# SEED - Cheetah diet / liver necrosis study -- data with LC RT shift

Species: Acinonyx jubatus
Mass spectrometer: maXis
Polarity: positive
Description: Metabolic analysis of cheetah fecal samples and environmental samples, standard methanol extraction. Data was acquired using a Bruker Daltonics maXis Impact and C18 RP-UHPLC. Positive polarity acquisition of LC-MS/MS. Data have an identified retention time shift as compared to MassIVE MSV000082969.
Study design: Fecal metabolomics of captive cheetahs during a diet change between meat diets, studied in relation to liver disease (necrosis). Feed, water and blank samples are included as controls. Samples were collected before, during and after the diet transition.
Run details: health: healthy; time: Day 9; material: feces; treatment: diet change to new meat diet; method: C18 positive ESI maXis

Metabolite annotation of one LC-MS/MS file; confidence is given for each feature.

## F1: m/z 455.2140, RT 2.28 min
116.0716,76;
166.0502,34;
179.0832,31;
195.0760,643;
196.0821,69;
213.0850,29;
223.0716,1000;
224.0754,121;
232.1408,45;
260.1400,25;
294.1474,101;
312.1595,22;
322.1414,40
Not annotated.

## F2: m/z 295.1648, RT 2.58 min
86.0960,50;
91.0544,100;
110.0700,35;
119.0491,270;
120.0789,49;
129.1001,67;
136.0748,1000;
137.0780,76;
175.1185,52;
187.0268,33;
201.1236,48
[M+H]+ of C15H22N2O4: H-Tyr-Leu-OH, CC(C)CC(NC(=O)C(N)Cc1ccc(O)cc1)C(=O)O, or an isomer much like it. Likely class: Carboxylic acids and derivatives.
Fragment ions: m/z 86.0960 C5H12N+; m/z 91.0544 C7H7+; m/z 119.0491 C8H7O+; m/z 136.0748 C8H10NO+; m/z 201.1236 C9H17N2O3+
Ranked candidates for C15H22N2O4 [M+H]+: H-Tyr-Leu-OH, CC(C)CC(NC(=O)C(N)Cc1ccc(O)cc1)C(=O)O: 40%; H-Tyr-Ile-OH, CCC(C)C(NC(=O)C(N)Cc1ccc(O)cc1)C(=O)O: 9%; none of these: 51%

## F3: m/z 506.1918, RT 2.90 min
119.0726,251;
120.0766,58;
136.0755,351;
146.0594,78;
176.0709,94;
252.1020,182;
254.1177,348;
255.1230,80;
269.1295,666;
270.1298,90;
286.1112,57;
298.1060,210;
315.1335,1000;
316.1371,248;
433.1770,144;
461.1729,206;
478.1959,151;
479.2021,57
C27H28N3O7+; most likely C27H27N3O7 as [M+H]+. No structure assigned. Likely class: Carboxylic acids and derivatives.
Fragment ions: m/z 119.0726 C8H9N+•; m/z 136.0755 C8H10NO+; m/z 146.0594 C9H8NO+; m/z 176.0709 C10H10NO2+; m/z 252.1020 C16H14NO2+; m/z 254.1177 C16H16NO2+; m/z 298.1060 C17H16NO4+; m/z 315.1335 C17H19N2O4+; m/z 478.1959 C26H28N3O6+
Ranked candidates for C27H27N3O7 [M+H]+: NC1Cc2ccc(O)c(c2)Oc2ccc(cc2)CC(C(=O)O)NC(=O)C(Cc2ccc(O)cc2)NC1=O (in silico): 14%; NC1Cc2ccc(cc2)Oc2cc(ccc2O)CC(C(=O)O)N=C(O)C(Cc2ccc(O)cc2)N=C1O (in silico): 3%; none of these: 83%

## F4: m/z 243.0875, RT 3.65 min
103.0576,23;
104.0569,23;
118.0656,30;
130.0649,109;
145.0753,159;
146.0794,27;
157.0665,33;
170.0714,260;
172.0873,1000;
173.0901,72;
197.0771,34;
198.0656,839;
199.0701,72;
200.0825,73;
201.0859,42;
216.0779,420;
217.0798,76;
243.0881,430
C12H10N4O2, seen as [M+H]+. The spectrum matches lumichrome, Cc1cc2nc3[nH]c(=O)[nH]c(=O)c3nc2cc1C (MSI level 2). Compound class: Organoheterocyclic compounds / Pteridines and derivatives.
Fragment ions: m/z 118.0656 C8H8N+; m/z 130.0649 C9H8N+; m/z 145.0753 C9H9N2+; m/z 170.0714 C10H8N3+; m/z 172.0873 C10H10N3+; m/z 198.0656 C11H8N3O+; m/z 243.0881 C12H11N4O2+ precursor

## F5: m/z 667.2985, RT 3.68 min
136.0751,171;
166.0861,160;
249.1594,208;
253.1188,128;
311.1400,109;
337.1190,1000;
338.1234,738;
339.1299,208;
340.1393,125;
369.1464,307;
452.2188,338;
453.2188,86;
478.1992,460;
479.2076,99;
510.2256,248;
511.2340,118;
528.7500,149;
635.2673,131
C34H43N4O10+; most likely C34H42N4O10 as [M+H]+. No structure assigned. Likely class: Tetrapyrroles and derivatives.
Fragment ions: m/z 136.0751 C8H10NO+; m/z 166.0861 C9H12NO2+; m/z 249.1594 C14H21N2O2+; m/z 253.1188 C12H17N2O4+; m/z 311.1400 C21H17N3+•; m/z 337.1190 C19H17N2O4+; m/z 338.1234 C16H20NO7+; m/z 339.1299 C14H19N4O6+; m/z 340.1393 C16H22NO7+; m/z 453.2188 C17H33N4O10+; m/z 478.1992 C31H28NO4+; m/z 510.2256 C32H32NO5+; m/z 635.2673 C33H39N4O9+
Ranked candidates for C34H42N4O10 [M+H]+: COC(=O)C1C(=O)c2c([nH]c(CC3NC(=O)C(C)=C3CCO)c2C)C1c1[nH]c(CC2NC(=O)C(C(O)CO)=C2C)c(C)c1CCC(=O)O (in silico): 16%; none of these: 84%

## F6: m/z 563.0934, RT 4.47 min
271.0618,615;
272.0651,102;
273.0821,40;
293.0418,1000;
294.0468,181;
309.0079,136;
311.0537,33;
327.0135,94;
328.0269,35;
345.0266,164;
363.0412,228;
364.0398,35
Ion formula C30H20NaO10+; adduct and structure open. Likely class: Isoflavonoids.
Fragment ions: m/z 293.0418 C15H10NaO5+

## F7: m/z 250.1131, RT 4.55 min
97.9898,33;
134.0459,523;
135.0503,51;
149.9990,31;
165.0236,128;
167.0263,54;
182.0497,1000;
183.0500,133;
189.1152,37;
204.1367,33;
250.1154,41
C11H16N5S+; most likely C11H15N5S as [M+H]+. No structure assigned. Likely class: Imidazopyrimidines.
Fragment ions: m/z 134.0459 C5H4N5+; m/z 165.0236 C6H5N4S+; m/z 182.0497 C6H8N5S+
Ranked candidates for C11H15N5S [M+H]+: N-(3-methylbut-2-enyl)-2-methylsulfanyl-7H-purin-6-amine, CSc1nc(NCC=C(C)C)c2[nH]cnc2n1: 34%; none of these: 66%

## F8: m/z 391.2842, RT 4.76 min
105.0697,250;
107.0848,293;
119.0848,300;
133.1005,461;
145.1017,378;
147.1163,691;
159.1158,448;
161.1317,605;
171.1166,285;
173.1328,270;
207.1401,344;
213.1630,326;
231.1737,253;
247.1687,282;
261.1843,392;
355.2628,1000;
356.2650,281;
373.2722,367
C24H39O4+; most likely C24H38O4 as [M+H]+. No structure assigned. Likely class: Steroids and steroid derivatives.
Fragment ions: m/z 105.0697 C8H9+; m/z 107.0848 C8H11+; m/z 119.0848 C9H11+; m/z 133.1005 C10H13+; m/z 145.1017 C11H13+; m/z 147.1163 C11H15+; m/z 159.1158 C12H15+; m/z 161.1317 C12H17+; m/z 171.1166 C13H15+; m/z 173.1328 C13H17+; m/z 213.1630 C16H21+; m/z 231.1737 C16H23O+; m/z 247.1687 C16H23O2+; m/z 261.1843 C17H25O2+; m/z 355.2628 C24H35O2+; m/z 373.2722 C24H37O3+
Ranked candidates: CC(CCC(=O)O)C1CCC2C3CC(=O)C4CC(O)CCC4(C)C3CCC12C as [M+H]+: 16%; 3beta,7beta-Dihydroxychol-5-en-24-oic Acid, CC(CCC(=O)O)C1CCC2C3C(O)C=C4CC(O)CCC4(C)C3CCC12C as [M+H]+: 6%; Muricholic acid, CC(CCC(=O)O)C1CCC2C3C(O)C(O)C4CC(O)CCC4(C)C3CCC12C as [M+H-H2O]+: 4%; 12alpha-hydroxy-3-oxo-5beta-cholan-24-oate, CC(CCC(=O)O)C1CCC2C3CCC4CC(=O)CCC4(C)C3CC(O)C12C as [M+H]+: 4%; none of these: 70%

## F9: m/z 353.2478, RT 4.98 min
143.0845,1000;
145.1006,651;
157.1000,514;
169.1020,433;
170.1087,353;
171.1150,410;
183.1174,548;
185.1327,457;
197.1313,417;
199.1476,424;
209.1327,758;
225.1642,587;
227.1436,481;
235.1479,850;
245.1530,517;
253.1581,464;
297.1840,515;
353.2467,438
Ion formula C24H33O2+; adduct and structure open. Likely class: Steroids and steroid derivatives.
Fragment ions: m/z 143.0845 C11H11+; m/z 145.1006 C11H13+; m/z 157.1000 C12H13+; m/z 170.1087 C13H14+•; m/z 183.1174 C14H15+; m/z 185.1327 C14H17+; m/z 197.1313 C15H17+; m/z 199.1476 C15H19+; m/z 209.1327 C16H17+; m/z 225.1642 C17H21+; m/z 227.1436 C16H19O+; m/z 235.1479 C18H19+; m/z 245.1530 C16H21O2+; m/z 253.1581 C18H21O+; m/z 297.1840 C20H25O2+; m/z 353.2467 C24H33O2+ precursor

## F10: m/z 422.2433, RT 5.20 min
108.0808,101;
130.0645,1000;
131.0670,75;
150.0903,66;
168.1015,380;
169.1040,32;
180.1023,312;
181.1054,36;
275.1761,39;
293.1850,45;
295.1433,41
C25H32N3O3+; most likely C25H31N3O3 as [M+H]+. No structure assigned.
Fragment ions: m/z 108.0808 C7H10N+; m/z 130.0645 C9H8N+; m/z 150.0903 C9H12NO+; m/z 168.1015 C9H14NO2+; m/z 180.1023 C10H14NO2+; m/z 293.1850 C16H25N2O3+; m/z 295.1433 C18H19N2O2+

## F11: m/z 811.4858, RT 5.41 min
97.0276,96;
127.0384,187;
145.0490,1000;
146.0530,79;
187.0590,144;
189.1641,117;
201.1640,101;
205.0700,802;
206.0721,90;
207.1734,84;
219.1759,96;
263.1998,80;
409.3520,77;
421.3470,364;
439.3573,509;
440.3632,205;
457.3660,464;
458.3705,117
C43H71O14+; most likely C43H70O14 as [M+H]+. No structure assigned. Likely class: Prenol lipids.
Fragment ions: m/z 97.0276 C5H5O2+; m/z 127.0384 C6H7O3+; m/z 145.0490 C6H9O4+; m/z 187.0590 C8H11O5+; m/z 189.1641 C14H21+; m/z 201.1640 C15H21+; m/z 205.0700 C8H13O6+; m/z 207.1734 C14H23O+; m/z 263.1998 C17H27O2+; m/z 421.3470 C30H45O+; m/z 439.3573 C30H47O2+; m/z 457.3660 C30H49O3+

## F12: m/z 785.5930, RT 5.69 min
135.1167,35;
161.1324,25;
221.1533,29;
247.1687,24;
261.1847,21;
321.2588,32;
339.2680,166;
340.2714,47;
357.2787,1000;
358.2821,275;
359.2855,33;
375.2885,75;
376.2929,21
Ion formula C48H81O8+; adduct and structure open. Likely class: Steroids and steroid derivatives.
Fragment ions: m/z 339.2680 C24H35O+; m/z 357.2787 C24H37O2+; m/z 375.2885 C24H39O3+
Ranked candidates for C24H40O4 [2M+H]+: Deoxycholic acid, CC(CCC(=O)O)C1CCC2C3CCC4CC(O)CCC4(C)C3CC(O)C12C: 30%; ChenoDeoxyCholic acid, CC(CCC(=O)O)C1CCC2C3C(O)CC4CC(O)CCC4(C)C3CCC12C: 13%; Hyodeoxycholic acid, CC(CCC(=O)O)C1CCC2C3CC(O)C4CC(O)CCC4(C)C3CCC12C: 5%; CC(CCC(=O)O)C1CCC2C3CCC4CC(O)CCC4(C)C3C(O)CC12C: 4%; 1beta,3alpha-Dihydroxy-5beta-cholan-24-oic Acid, CC(CCC(=O)O)C1CCC2C3CCC4CC(O)CC(O)C4(C)C3CCC12C: 3%; none of these: 45%

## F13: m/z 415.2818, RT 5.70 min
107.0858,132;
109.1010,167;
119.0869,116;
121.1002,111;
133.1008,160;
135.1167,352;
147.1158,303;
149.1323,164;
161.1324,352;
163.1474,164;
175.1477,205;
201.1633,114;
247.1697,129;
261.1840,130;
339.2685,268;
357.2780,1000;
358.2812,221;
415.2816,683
Ion formula C24H40NaO4+; adduct and structure open. Likely class: Steroids and steroid derivatives. Possibly formed in the source.
Fragment ions: m/z 107.0858 C8H11+; m/z 109.1010 C8H13+; m/z 121.1002 C9H13+; m/z 133.1008 C10H13+; m/z 135.1167 C10H15+; m/z 147.1158 C11H15+; m/z 149.1323 C11H17+; m/z 161.1324 C12H17+; m/z 163.1474 C12H19+; m/z 175.1477 C13H19+; m/z 201.1633 C15H21+; m/z 247.1697 C16H23O2+; m/z 261.1840 C17H25O2+; m/z 339.2685 C24H35O+; m/z 357.2780 C24H37O2+; m/z 415.2816 C24H40NaO4+ precursor

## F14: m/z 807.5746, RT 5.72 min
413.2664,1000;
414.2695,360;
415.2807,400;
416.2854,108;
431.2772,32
Ion formula C48H80NaO8+; adduct and structure open. Likely class: Steroids and steroid derivatives.
Fragment ions: m/z 415.2807 C24H40NaO4+
Ranked candidates for C24H40O4 [2M+Na]+: ChenoDeoxyCholic acid, CC(CCC(=O)O)C1CCC2C3C(O)CC4CC(O)CCC4(C)C3CCC12C: 12%; Hyodeoxycholic acid, CC(CCC(=O)O)C1CCC2C3CC(O)C4CC(O)CCC4(C)C3CCC12C: 9%; CC(CCC(=O)O)C1CCC2C3CCC4CC(O)CCC4(C)C3C(O)CC12C: 7%; Isodeoxycholic acid, CC(CCC(=O)O)C1CCC2C3C(O)CC4CCCCC4(C)C3CC(O)C12C: 3%; none of these: 69%

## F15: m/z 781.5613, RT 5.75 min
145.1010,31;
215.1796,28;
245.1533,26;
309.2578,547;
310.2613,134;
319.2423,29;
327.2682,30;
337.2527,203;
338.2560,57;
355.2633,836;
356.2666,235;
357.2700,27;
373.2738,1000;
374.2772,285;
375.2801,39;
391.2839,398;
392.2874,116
Ion formula C48H77O8+; adduct and structure open. Likely class: Steroids and steroid derivatives.
Fragment ions: m/z 309.2578 C23H33+; m/z 337.2527 C24H33O+; m/z 355.2633 C24H35O2+; m/z 373.2738 C24H37O3+; m/z 391.2839 C24H39O4+

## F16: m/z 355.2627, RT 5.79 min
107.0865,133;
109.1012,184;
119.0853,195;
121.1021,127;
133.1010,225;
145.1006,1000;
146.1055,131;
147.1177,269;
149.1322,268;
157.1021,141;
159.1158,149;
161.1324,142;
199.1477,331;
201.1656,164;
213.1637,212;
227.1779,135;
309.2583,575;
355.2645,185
Ion formula C24H35O2+; adduct and structure open. Likely class: Steroids and steroid derivatives. Possibly formed in the source.
Fragment ions: m/z 109.1012 C8H13+; m/z 119.0853 C9H11+; m/z 133.1010 C10H13+; m/z 145.1006 C11H13+; m/z 149.1322 C11H17+; m/z 159.1158 C12H15+; m/z 161.1324 C12H17+; m/z 199.1477 C15H19+; m/z 213.1637 C16H21+; m/z 309.2583 C23H33+; m/z 355.2645 C24H35O2+ precursor

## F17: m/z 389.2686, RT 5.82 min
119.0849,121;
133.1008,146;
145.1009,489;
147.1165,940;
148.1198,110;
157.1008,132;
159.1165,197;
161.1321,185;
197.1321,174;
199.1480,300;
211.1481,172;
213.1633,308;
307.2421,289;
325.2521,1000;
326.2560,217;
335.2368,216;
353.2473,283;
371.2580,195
Ion formula C24H37O4+; adduct and structure open. Likely class: Steroids and steroid derivatives.
Fragment ions: m/z 119.0849 C9H11+; m/z 133.1008 C10H13+; m/z 145.1009 C11H13+; m/z 147.1165 C11H15+; m/z 157.1008 C12H13+; m/z 159.1165 C12H15+; m/z 161.1321 C12H17+; m/z 197.1321 C15H17+; m/z 199.1480 C15H19+; m/z 211.1481 C16H19+; m/z 213.1633 C16H21+; m/z 307.2421 C23H31+; m/z 325.2521 C23H33O+; m/z 335.2368 C24H31O+; m/z 353.2473 C24H33O2+; m/z 371.2580 C24H35O3+

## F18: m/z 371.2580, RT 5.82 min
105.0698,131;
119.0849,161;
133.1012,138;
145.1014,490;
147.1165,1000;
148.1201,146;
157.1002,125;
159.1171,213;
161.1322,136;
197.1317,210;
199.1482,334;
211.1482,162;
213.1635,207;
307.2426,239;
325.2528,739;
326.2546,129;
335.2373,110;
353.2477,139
Ion formula C24H35O3+; adduct and structure open. Likely class: Steroids and steroid derivatives.
Fragment ions: m/z 105.0698 C8H9+; m/z 119.0849 C9H11+; m/z 133.1012 C10H13+; m/z 145.1014 C11H13+; m/z 147.1165 C11H15+; m/z 157.1002 C12H13+; m/z 159.1171 C12H15+; m/z 161.1322 C12H17+; m/z 197.1317 C15H17+; m/z 199.1482 C15H19+; m/z 211.1482 C16H19+; m/z 213.1635 C16H21+; m/z 307.2426 C23H31+; m/z 325.2528 C23H33O+; m/z 335.2373 C24H31O+; m/z 353.2477 C24H33O2+

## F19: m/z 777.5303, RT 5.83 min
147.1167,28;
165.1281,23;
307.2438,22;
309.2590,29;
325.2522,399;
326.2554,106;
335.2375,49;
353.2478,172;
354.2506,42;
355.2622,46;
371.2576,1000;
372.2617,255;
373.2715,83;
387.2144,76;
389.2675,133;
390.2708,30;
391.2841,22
Ion formula C48H73O8+; adduct and structure open. Likely class: Steroids and steroid derivatives.
Fragment ions: m/z 325.2522 C23H33O+; m/z 335.2375 C24H31O+; m/z 353.2478 C24H33O2+; m/z 355.2622 C24H35O2+; m/z 371.2576 C24H35O3+; m/z 373.2715 C24H37O3+; m/z 387.2144 C23H31O5+; m/z 389.2675 C24H37O4+

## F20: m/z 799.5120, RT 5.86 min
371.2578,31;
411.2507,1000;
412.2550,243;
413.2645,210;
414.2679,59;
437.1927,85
Ion formula C48H72NaO8+; adduct and structure open. Likely class: Steroids and steroid derivatives.
Fragment ions: m/z 413.2645 C24H38NaO4+; m/z 437.1927 C24H30NaO6+

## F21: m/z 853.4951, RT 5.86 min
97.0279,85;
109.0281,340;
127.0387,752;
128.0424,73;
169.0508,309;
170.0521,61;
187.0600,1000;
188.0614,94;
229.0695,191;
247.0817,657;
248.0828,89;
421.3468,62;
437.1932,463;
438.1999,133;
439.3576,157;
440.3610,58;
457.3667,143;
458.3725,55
C45H73O15+; most likely C45H72O15 as [M+H]+. No structure assigned.
Fragment ions: m/z 97.0279 C5H5O2+; m/z 109.0281 C6H5O2+; m/z 127.0387 C6H7O3+; m/z 187.0600 C8H11O5+; m/z 229.0695 C10H13O6+; m/z 247.0817 C10H15O7+; m/z 421.3468 C30H45O+; m/z 437.1932 C26H29O6+; m/z 439.3576 C30H47O2+; m/z 457.3667 C30H49O3+

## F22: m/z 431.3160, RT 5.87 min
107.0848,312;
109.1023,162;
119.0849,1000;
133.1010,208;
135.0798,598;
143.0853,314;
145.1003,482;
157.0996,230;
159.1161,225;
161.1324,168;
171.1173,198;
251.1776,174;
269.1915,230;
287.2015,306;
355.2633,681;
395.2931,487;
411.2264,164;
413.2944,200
Ion formula C27H43O4+; adduct and structure open.
Fragment ions: m/z 107.0848 C8H11+; m/z 119.0849 C9H11+; m/z 133.1010 C10H13+; m/z 135.0798 C9H11O+; m/z 143.0853 C11H11+; m/z 145.1003 C11H13+; m/z 159.1161 C12H15+; m/z 161.1324 C12H17+; m/z 171.1173 C13H15+; m/z 355.2633 C24H35O2+; m/z 395.2931 C27H39O2+
Ranked candidates for C27H42O4 [M+H]+: C=C1C(=CC=C2CCCC3(C)C2CCC3C(C)C=CCC(C)(O)CO)CC(O)CC1O: 6%; CC=C1C(=O)C2(C)C(CCC3(C)C(C(C)CCC(=O)O)CCC32)C2(C)CCC(O)CC12: 6%; 3beta-hydroxycholest-5-en-7-one-26-oate, CC(CCCC(C)C1CCC2C3C(=O)C=C4CC(O)CCC4(C)C3CCC12C)C(=O)O: 5%; CCC=C1C(=O)C2C(CCC3(C)C(C(C)CCC(=O)O)CCC23)C2(C)CCC(O)CC12: 5%; C=CCOC(=O)CCC(C)C1CCC2C3C(=O)CC4CC(O)CCC4(C)C3CCC12C: 5%; none of these: 73%

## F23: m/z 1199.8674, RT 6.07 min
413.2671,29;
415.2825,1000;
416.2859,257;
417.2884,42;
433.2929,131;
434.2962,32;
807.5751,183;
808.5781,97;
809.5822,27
No confident match or formula.

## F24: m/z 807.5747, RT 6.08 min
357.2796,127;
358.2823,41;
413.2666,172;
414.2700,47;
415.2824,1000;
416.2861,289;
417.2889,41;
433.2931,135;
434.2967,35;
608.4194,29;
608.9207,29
Ion formula C48H80NaO8+; adduct and structure open. Likely class: Steroids and steroid derivatives.
Fragment ions: m/z 357.2796 C24H37O2+

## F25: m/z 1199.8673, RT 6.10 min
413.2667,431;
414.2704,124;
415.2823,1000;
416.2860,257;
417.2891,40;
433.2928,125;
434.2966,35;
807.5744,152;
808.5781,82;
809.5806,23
Unknown.

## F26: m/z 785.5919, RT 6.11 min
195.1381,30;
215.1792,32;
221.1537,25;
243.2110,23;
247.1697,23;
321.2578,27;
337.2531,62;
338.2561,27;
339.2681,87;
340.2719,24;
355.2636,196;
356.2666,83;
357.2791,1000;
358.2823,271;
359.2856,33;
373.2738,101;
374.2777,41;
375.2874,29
Ion formula C48H81O8+; adduct and structure open. Likely class: Steroids and steroid derivatives.
Fragment ions: m/z 337.2531 C24H33O+; m/z 339.2681 C24H35O+; m/z 355.2636 C24H35O2+; m/z 357.2791 C24H37O2+; m/z 373.2738 C24H37O3+

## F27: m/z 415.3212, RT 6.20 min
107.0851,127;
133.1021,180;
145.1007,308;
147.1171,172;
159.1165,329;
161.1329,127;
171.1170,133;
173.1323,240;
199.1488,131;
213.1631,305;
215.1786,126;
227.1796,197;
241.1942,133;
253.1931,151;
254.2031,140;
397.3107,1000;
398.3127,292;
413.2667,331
[M+H-2H2O]+ of trihydroxycholestanoic acid (C27H46O5); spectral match. CC(CCCC(C)C1CCC2C3C(O)CC4CC(O)CCC4(C)C3CC(O)C12C)C(=O)O. Belongs to Lipids and lipid-like molecules > Steroids and steroid derivatives.
Fragment ions: m/z 107.0851 C8H11+; m/z 145.1007 C11H13+; m/z 147.1171 C11H15+; m/z 159.1165 C12H15+; m/z 161.1329 C12H17+; m/z 171.1170 C13H15+; m/z 173.1323 C13H17+; m/z 213.1631 C16H21+; m/z 215.1786 C16H23+; m/z 227.1796 C17H23+; m/z 241.1942 C18H25+; m/z 254.2031 C19H26+•; m/z 397.3107 C27H41O2+

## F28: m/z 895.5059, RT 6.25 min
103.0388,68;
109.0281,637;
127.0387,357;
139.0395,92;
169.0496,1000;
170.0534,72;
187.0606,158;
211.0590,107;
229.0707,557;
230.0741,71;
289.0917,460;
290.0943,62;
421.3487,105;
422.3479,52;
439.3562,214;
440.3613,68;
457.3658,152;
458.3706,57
Ion formula C47H75O16+; adduct and structure open. Likely class: Prenol lipids.
Fragment ions: m/z 103.0388 C4H7O3+; m/z 109.0281 C6H5O2+; m/z 127.0387 C6H7O3+; m/z 139.0395 C7H7O3+; m/z 169.0496 C8H9O4+; m/z 187.0606 C8H11O5+; m/z 211.0590 C10H11O5+; m/z 229.0707 C10H13O6+; m/z 289.0917 C12H17O8+; m/z 439.3562 C30H47O2+; m/z 457.3658 C30H49O3+

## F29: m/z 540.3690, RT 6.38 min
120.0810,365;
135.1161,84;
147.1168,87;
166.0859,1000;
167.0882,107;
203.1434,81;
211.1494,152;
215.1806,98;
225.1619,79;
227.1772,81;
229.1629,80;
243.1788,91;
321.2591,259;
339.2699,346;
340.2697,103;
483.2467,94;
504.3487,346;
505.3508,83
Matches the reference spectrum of Phe-DCA. Formula C33H49NO5, ion [M+H]+, structure C12(C)C(O)CC3C(CCC4CC(O)CCC43C)C1CCC2C(C)CCC(=O)NC(Cc1ccccc1)C(=O)O. The spectrum does not separate it from Phenylalanine conjugated chenodeoxycholic acid (CC(CCC(=O)NC(Cc1ccccc1)C(=O)O)C1CCC2C3C(O)CC4CC(O)CCC4(C)C3CCC12C).
Fragment ions: m/z 120.0810 C8H10N+; m/z 135.1161 C10H15+; m/z 147.1168 C11H15+; m/z 166.0859 C9H12NO2+; m/z 203.1434 C14H19O+
